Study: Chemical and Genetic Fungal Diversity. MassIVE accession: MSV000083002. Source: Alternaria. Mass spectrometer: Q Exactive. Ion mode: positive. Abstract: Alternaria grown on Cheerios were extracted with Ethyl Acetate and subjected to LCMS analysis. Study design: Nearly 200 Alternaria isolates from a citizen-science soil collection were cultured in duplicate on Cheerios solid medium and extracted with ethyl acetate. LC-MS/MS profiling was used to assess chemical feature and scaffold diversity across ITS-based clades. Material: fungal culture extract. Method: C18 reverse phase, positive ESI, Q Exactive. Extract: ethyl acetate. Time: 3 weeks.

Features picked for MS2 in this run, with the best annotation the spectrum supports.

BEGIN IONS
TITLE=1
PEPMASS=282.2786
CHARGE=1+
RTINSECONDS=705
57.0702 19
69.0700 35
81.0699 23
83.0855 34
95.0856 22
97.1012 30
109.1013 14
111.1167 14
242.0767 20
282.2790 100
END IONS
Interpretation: Composition C18H36NO+; not identified further.
Peaks:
- 57.0702 = C4H9+
- 69.0700 = C5H9+
- 81.0699 = C6H9+
- 83.0855 = C6H11+ (loss of C12H25NO)
- 95.0856 = C7H11+ (loss of C11H25NO)
- 97.1012 = C7H13+ (loss of C11H23NO)
- 109.1013 = C8H13+ (loss of C10H23NO)
- 111.1167 = C8H15+ (loss of C10H21NO)
- 282.2790 = C18H36NO+ precursor

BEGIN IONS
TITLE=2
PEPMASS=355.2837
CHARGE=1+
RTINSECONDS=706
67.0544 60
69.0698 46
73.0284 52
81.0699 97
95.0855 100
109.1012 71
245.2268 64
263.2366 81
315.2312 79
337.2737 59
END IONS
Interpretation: Tentative: MG 18:2 (C21H38O4, [M+H]+). (monoacylglycerol).
Peaks:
- 81.0699 = C6H9+
- 95.0855 = C7H11+
- 109.1012 = C8H13+
- 245.2268 = C18H29+ (loss of C3H10O4)
- 263.2366 = C18H31O+ (loss of C3H8O3)
- 337.2737 = C21H37O3+ (loss of H2O)

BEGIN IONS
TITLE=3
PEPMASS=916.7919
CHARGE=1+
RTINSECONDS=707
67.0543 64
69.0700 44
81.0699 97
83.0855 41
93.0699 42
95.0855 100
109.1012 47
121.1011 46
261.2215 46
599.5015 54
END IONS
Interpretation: Best ion formula, uncertain: C57H106NO7+.
Peaks:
- 67.0543 = C5H7+
- 69.0700 = C5H9+
- 81.0699 = C6H9+
- 83.0855 = C6H11+
- 93.0699 = C7H9+
- 95.0855 = C7H11+
- 109.1012 = C8H13+
- 261.2215 = C18H29O+
- 599.5015 = C39H67O4+

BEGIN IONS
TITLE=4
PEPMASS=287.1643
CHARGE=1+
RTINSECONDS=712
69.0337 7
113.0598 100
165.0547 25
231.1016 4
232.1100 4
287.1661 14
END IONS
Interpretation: Composition C18H23O3+; not identified further.
Peaks:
- 69.0337 = C4H5O+
- 113.0598 = C6H9O2+ (loss of C12H14O)
- 165.0547 = C9H9O3+ (loss of C9H14)
- 231.1016 = C14H15O3+ (loss of C4H8)
- 287.1661 = C18H23O3+ precursor

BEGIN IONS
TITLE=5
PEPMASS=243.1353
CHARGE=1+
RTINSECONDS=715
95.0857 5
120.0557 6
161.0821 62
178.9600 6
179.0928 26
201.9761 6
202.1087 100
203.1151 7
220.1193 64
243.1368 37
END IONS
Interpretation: Composition C12H15N6+; not identified further. This ion alone may not settle the call.
Peaks:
- 95.0857 = C7H11+ (loss of C5H4N6)
- 120.0557 = C6H6N3+ (loss of C6H9N3)
- 161.0821 = C8H9N4+ (loss of C4H6N2)
- 202.1087 = C10H12N5+ (loss of C2H3N)
- 243.1368 = C12H15N6+ precursor
